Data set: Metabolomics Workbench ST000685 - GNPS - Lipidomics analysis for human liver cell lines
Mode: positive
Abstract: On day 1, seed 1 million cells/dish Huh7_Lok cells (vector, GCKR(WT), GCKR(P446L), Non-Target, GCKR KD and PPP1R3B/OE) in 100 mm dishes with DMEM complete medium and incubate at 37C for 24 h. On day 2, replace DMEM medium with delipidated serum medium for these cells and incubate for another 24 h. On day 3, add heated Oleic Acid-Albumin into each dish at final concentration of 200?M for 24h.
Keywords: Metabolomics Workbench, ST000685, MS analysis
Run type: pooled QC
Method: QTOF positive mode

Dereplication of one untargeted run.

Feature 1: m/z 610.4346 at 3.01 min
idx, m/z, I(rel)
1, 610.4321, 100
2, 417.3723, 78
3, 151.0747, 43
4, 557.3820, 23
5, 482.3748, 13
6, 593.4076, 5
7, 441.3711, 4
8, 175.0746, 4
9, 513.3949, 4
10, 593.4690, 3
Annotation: C34H60NO8+; most likely C34H56O8 as [M+NH4]+. No structure assigned. Likely class: Prenol lipids.
Structure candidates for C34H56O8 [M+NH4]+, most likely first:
  Cc1c(OC2OC(C(=O)O)C(O)C(O)C2O)cc2c(c1C)OC(C)(CCCC(C)CCCC(C)CCCC(C)C)CC2 (in silico) 19%
  other 81%
Assigned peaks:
  610.4321 = C34H60NO8+ (precursor)
  593.4076 = C34H57O8+ (loss of NH3)
  557.3820 = C34H53O6+ (loss of 2 H2O + NH3)
  513.3949 = C33H53O4+ (loss of CH7NO4)
  441.3711 = C30H49O2+
  417.3723 = C28H49O2+
  175.0746 = C11H11O2+
  151.0747 = C9H11O2+

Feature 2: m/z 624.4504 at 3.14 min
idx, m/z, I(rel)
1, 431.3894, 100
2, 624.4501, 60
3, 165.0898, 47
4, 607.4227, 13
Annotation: C35H62NO8+; most likely C35H58O8 as [M+NH4]+. No structure assigned. Likely class: Prenol lipids.
Structure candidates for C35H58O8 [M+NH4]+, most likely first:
  Cc1c(C)c2c(c(C)c1OC1OC(C(=O)O)C(O)C(O)C1O)CCC(C)(CCCC(C)CCCC(C)CCCC(C)C)O2 (in silico) 23%
  other 77%
Assigned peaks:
  624.4501 = C35H62NO8+ (precursor)
  607.4227 = C35H59O8+ (loss of NH3)
  431.3894 = C29H51O2+
  165.0898 = C10H13O2+

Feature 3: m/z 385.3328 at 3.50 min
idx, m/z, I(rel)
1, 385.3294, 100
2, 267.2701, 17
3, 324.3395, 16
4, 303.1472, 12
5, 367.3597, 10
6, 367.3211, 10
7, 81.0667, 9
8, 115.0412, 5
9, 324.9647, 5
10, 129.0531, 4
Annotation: The ion is C23H45O4+. This ion alone may not settle the call.
Assigned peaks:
  385.3294 = C23H45O4+ (precursor)
  367.3211 = C23H43O3+ (loss of H2O)
  267.2701 = C18H35O+
  129.0531 = C6H9O3+

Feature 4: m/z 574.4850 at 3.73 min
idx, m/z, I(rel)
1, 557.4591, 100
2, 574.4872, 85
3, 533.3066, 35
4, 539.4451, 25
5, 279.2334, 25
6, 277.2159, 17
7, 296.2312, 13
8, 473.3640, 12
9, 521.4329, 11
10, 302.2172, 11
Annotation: The ion is C36H64NO4+.
Assigned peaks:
  574.4872 = C36H64NO4+ (precursor)
  557.4591 = C36H61O4+ (loss of NH3)
  539.4451 = C36H59O3+ (loss of H2O + NH3)
  521.4329 = C36H57O2+ (loss of 2 H2O + NH3)
  473.3640 = C30H49O4+
  279.2334 = C18H31O2+
  277.2159 = C18H29O2+

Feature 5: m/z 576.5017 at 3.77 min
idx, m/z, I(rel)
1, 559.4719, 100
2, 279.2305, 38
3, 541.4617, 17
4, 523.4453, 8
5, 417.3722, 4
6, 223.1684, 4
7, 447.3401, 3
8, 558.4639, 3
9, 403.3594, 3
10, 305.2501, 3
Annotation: C36H66NO4+; most likely C36H62O4 as [M+NH4]+. No structure assigned. Likely class: Fatty Acyls.
Assigned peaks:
  559.4719 = C36H63O4+ (loss of NH3)
  541.4617 = C36H61O3+ (loss of H2O + NH3)
  523.4453 = C36H59O2+ (loss of 2 H2O + NH3)
  279.2305 = C18H31O2+

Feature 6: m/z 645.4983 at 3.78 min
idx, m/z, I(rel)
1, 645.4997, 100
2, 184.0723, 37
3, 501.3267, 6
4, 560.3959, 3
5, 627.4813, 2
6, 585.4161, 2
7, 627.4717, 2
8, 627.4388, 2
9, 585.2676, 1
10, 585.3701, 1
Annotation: Fragments are those of a sphingomyelin. Mass fits SM 30:2;O2, C35H69N2O6P, as [M+H]+.
Assigned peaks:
  645.4997 = C35H70N2O6P+ (precursor)
  627.4813 = C35H68N2O5P+ (loss of H2O)
  184.0723 = C5H15NO4P+

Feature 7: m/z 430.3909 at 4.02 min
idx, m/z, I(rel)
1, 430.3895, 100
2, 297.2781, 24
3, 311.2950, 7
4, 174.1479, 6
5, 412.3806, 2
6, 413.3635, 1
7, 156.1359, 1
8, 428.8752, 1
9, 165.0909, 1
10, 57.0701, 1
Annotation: The ion is C25H52NO4+. Likely class: Fatty Acyls.
Assigned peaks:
  430.3895 = C25H52NO4+ (precursor)
  413.3635 = C25H49O4+ (loss of NH3)
  412.3806 = C25H50NO3+ (loss of H2O)
  311.2950 = C20H39O2+
  297.2781 = C19H37O2+
  174.1479 = C9H20NO2+

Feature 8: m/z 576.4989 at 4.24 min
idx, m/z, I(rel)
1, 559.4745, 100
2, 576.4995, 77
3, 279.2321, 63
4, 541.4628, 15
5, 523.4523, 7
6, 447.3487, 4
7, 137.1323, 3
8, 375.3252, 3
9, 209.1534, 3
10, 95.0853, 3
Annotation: C36H66NO4+; most likely C36H62O4 as [M+NH4]+. No structure assigned. Likely class: Fatty Acyls.
Assigned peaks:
  576.4995 = C36H66NO4+ (precursor)
  559.4745 = C36H63O4+ (loss of NH3)
  541.4628 = C36H61O3+ (loss of H2O + NH3)
  523.4523 = C36H59O2+ (loss of 2 H2O + NH3)
  447.3487 = C28H47O4+
  279.2321 = C18H31O2+

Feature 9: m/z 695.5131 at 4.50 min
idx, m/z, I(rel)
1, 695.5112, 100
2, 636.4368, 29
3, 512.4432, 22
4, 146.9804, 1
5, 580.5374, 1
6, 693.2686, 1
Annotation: C37H73N2NaO6P+; most likely C37H73N2O6P as [M+Na]+. No structure assigned. Likely class: Sphingolipids.
Assigned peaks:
  695.5112 = C37H73N2NaO6P+ (precursor)
  636.4368 = C34H64NNaO6P+ (loss of C3H9N)

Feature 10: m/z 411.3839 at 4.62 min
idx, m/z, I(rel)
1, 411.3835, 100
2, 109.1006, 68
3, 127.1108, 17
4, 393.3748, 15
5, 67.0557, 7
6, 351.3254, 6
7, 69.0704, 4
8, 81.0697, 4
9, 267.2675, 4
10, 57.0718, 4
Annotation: The ion is C26H51O3+. Likely class: Fatty Acyls.
Assigned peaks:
  411.3835 = C26H51O3+ (precursor)
  393.3748 = C26H49O2+ (loss of H2O)
  351.3254 = C23H43O2+ (loss of C3H8O)
  267.2675 = C18H35O+
  127.1108 = C8H15O+
  109.1006 = C8H13+
  81.0697 = C6H9+
  69.0704 = C5H9+

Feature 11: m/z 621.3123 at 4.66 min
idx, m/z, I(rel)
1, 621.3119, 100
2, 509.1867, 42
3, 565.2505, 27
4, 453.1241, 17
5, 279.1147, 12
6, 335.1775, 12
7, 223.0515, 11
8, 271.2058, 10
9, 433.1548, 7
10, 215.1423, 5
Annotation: C33H51O7P2+; most likely C33H50O7P2 as [M+H]+. No structure assigned. Likely class: Benzene and substituted derivatives.
Structure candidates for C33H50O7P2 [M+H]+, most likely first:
  CC(C)(C)c1ccc(OP2OCC3(CO2)COP(=O)(Oc2ccc(C(C)(C)C)cc2C(C)(C)C)OC3)c(C(C)(C)C)c1 30%
  CC(C)(C)c1ccc(OP2(=O)OCC3(CO2)COP(=O)(c2ccc(C(C)(C)C)cc2C(C)(C)C)OC3)c(C(C)(C)C)c1 (in silico) 4%
  other 66%
Assigned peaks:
  621.3119 = C33H51O7P2+ (precursor)
  565.2505 = C29H43O7P2+ (loss of C4H8)
  509.1867 = C25H35O7P2+
  453.1241 = C21H27O7P2+
  433.1548 = C19H31O7P2+
  271.2058 = C19H27O+
  223.0515 = C11H12O3P+
  215.1423 = C15H19O+

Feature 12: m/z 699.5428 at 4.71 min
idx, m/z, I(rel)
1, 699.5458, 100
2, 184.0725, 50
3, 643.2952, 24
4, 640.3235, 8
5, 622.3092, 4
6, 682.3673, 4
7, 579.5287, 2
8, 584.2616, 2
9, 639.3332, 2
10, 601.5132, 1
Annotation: Level 3: SM 34:3;O2 | C39H75N2O6P | [M+H]+. Sum composition; the individual chains are not resolved.
Assigned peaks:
  699.5458 = C39H76N2O6P+ (precursor)
  184.0725 = C5H15NO4P+

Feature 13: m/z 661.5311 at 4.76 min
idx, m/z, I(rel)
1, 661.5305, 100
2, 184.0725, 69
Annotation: C36H74N2O6P+; most likely C36H73N2O6P as [M+H]+. No structure assigned. Likely class: Sphingolipids.
Assigned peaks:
  661.5305 = C36H74N2O6P+ (precursor)
  184.0725 = C5H15NO4P+

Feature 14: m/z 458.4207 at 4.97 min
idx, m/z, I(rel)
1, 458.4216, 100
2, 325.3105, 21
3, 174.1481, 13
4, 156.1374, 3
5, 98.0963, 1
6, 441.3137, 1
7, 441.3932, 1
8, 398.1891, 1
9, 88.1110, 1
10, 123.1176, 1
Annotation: The ion is C27H56NO4+. Likely class: Fatty Acyls.
Assigned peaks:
  458.4216 = C27H56NO4+ (precursor)
  441.3932 = C27H53O4+ (loss of NH3)
  325.3105 = C21H41O2+
  174.1481 = C9H20NO2+
  156.1374 = C9H18NO+
  98.0963 = C6H12N+
  88.1110 = C5H14N+

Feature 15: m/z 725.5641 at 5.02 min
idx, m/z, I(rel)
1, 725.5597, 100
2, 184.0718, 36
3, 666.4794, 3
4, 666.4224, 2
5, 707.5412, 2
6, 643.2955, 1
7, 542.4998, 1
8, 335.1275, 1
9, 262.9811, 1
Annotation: Lipid SM 36:4;O2 (C41H77N2O6P, [M+H]+); chains and positions are not fixed.
Assigned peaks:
  725.5597 = C41H78N2O6P+ (precursor)
  707.5412 = C41H76N2O5P+ (loss of H2O)
  666.4794 = C38H69NO6P+ (loss of C3H9N)
  184.0718 = C5H15NO4P+

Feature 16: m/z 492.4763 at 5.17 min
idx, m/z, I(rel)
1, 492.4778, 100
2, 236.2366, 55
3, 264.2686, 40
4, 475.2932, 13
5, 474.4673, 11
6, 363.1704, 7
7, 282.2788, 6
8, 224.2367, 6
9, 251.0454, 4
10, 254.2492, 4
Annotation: Lipid Cer 32:1;O2 (C32H63NO3, [M+H-H2O]+); chains and positions are not fixed.
Assigned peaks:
  492.4778 = C32H62NO2+ (precursor)
  474.4673 = C32H60NO+ (loss of H2O)
  282.2788 = C18H36NO+
  264.2686 = C18H34N+
  254.2492 = C16H32NO+
  236.2366 = C16H30N+
  224.2367 = C15H30N+

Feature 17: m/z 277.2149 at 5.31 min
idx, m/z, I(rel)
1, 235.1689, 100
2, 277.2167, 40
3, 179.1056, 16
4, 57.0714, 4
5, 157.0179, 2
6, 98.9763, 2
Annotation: C18H29O2+; most likely C18H28O2 as [M+H]+. No structure assigned.
Assigned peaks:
  277.2167 = C18H29O2+ (precursor)
  235.1689 = C15H23O2+ (loss of C3H6)
  179.1056 = C11H15O2+ (loss of C7H14)

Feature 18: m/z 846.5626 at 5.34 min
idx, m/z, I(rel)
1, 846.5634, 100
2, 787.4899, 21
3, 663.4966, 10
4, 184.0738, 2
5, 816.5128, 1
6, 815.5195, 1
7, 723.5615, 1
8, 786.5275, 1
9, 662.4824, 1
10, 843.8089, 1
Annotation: Lipid PC 38:5;O (C46H82NO9P, [M+Na]+); chains and positions are not fixed.
Assigned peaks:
  846.5634 = C46H82NNaO9P+ (precursor)
  816.5128 = C44H76NNaO9P+ (loss of C2H6)
  787.4899 = C43H73NaO9P+ (loss of C3H9N)

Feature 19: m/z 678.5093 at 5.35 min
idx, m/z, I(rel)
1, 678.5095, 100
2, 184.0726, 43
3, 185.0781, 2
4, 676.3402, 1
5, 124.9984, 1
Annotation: Level 3: PC 28:0 | C36H72NO8P | [M+H]+.
Assigned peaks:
  678.5095 = C36H73NO8P+ (precursor)
  184.0726 = C5H15NO4P+

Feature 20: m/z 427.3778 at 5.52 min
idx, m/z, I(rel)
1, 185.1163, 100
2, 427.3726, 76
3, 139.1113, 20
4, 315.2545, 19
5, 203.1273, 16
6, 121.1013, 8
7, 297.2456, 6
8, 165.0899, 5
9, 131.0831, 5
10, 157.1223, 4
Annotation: Level 3: related to the [M+H]+ ion of Bis(2-ethylhexyl) nonanedioate, CCCCC(CC)COC(=O)CCCCCCCC(=O)OCC(CC)CCCC, with +CH2 (+14.0157 Da). Likely C26H50O4, observed as [M+H]+. The scaffold is a hypothesis.
Assigned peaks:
  427.3726 = C26H51O4+ (precursor)
  185.1163 = C10H17O3+
  157.1223 = C9H17O2+
  139.1113 = C9H15O+
  121.1013 = C9H13+

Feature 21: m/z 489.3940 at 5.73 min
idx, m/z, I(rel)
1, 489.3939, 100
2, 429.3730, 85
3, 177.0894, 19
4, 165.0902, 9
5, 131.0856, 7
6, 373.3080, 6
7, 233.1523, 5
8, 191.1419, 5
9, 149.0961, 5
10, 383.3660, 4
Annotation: The ion is C31H53O4+.
Assigned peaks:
  489.3939 = C31H53O4+ (precursor)
  429.3730 = C29H49O2+ (loss of C2H4O2)
  383.3660 = C28H47+
  373.3080 = C25H41O2+
  233.1523 = C15H21O2+
  191.1419 = C13H19O+
  177.0894 = C11H13O2+
  165.0902 = C10H13O2+
  149.0961 = C10H13O+
  131.0856 = C10H11+

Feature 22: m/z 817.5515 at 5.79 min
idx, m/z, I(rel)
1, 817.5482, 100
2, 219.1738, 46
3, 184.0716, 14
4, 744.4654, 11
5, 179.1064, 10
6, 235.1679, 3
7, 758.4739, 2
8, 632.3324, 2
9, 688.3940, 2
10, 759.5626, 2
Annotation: The ion is C48H73N4O7+. Likely class: Benzene and substituted derivatives.
Structure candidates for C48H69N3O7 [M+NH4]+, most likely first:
  CC(C)(C)c1cc(Cn2c(=O)n(Cc3cc(C(C)(C)C)c(O)c(C(C)(C)C)c3)c(=O)n(Cc3cc(C(C)(C)C)c(O)c(C(C)(C)CO)c3)c2=O)cc(C(C)(C)C)c1O (in silico) 8%
  CC(C)(C)c1cc(Cn2c(=O)n(Cc3cc(C(C)(C)C)c(O)c(C(C)(C)C)c3)c(=O)n(Cc3cc(C(C)(C)C)c(O)c(C(C)(C)C)c3O)c2=O)cc(C(C)(C)C)c1O (in silico) 6%
  other 86%
Assigned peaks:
  817.5482 = C48H73N4O7+ (precursor)
  758.4739 = C45H64N3O7+ (loss of C3H9N)
  688.3940 = C40H54N3O7+
  632.3324 = C36H46N3O7+
  235.1679 = C15H23O2+
  219.1738 = C15H23O+
  184.0716 = C7H10N3O3+
  179.1064 = C11H15O2+

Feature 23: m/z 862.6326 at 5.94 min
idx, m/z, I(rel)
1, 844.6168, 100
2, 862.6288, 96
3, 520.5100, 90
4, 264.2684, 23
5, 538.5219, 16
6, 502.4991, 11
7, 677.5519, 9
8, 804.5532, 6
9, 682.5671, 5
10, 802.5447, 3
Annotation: C46H87NO13, seen as [M+H]+: Hex2Cer 18:1;O2/16:0. Compound class: dihexosylceramide.
Assigned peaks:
  862.6288 = C46H88NO13+ (precursor)
  844.6168 = C46H86NO12+ (loss of H2O)
  538.5219 = C34H68NO3+
  520.5100 = C34H66NO2+
  502.4991 = C34H64NO+
  264.2684 = C18H34N+

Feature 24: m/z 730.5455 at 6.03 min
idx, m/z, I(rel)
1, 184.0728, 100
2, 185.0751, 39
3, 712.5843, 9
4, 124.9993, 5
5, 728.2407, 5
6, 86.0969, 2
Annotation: Level 3: PC 32:2 | C40H76NO8P | [M+H]+.
Assigned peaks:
  184.0728 = C5H15NO4P+
  124.9993 = C2H6O4P+

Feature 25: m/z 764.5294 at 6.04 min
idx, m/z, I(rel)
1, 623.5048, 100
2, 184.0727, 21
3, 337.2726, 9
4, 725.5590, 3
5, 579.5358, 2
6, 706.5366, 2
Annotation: The ion is C43H75NO8P+. Likely class: Glycerophospholipids.
Assigned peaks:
  623.5048 = C41H67O4+
  337.2726 = C21H37O3+
  184.0727 = C5H15NO4P+

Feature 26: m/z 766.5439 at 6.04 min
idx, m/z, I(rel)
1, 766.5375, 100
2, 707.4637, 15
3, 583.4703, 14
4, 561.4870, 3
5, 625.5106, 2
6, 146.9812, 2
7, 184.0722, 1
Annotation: C41H78NNaO8P+; most likely C41H78NO8P as [M+Na]+. No structure assigned. Likely class: Glycerophospholipids.
Assigned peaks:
  766.5375 = C41H78NNaO8P+ (precursor)
  707.4637 = C38H69NaO8P+ (loss of C3H9N)
  146.9812 = C2H5NaO4P+

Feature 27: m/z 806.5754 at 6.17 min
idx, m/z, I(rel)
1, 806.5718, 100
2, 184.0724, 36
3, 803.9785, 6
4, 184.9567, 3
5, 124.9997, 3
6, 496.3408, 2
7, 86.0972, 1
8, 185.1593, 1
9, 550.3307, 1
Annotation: Fragments are those of a phosphatidylcholine. Mass fits PC 38:6, C46H80NO8P, as [M+H]+.
Assigned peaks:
  806.5718 = C46H81NO8P+ (precursor)
  184.0724 = C5H15NO4P+
  124.9997 = C2H6O4P+
  86.0972 = C5H12N+

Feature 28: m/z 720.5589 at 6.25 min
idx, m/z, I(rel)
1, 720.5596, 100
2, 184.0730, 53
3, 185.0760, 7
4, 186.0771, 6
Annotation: PC 31:0, C39H78NO8P, [M+H]+; phosphatidylcholine by its class-specific fragments.
Assigned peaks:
  720.5596 = C39H79NO8P+ (precursor)
  184.0730 = C5H15NO4P+

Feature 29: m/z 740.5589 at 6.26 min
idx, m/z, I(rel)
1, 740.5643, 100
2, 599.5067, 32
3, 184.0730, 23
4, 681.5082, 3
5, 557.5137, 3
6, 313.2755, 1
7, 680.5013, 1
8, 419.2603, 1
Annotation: [M+H]+ of PC O-34:4, C42H78NO7P (rule-based lipid annotation).
Assigned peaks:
  740.5643 = C42H79NO7P+ (precursor)
  599.5067 = C39H67O4+
  184.0730 = C5H15NO4P+

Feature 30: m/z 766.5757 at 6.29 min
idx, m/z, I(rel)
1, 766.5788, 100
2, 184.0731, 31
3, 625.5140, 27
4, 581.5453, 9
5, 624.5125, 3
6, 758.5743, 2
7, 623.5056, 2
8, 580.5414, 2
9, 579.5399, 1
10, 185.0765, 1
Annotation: Level 3: PC O-36:5 | C44H80NO7P | [M+H]+.
Assigned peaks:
  766.5788 = C44H81NO7P+ (precursor)
  580.5414 = C40H70NO+
  184.0731 = C5H15NO4P+
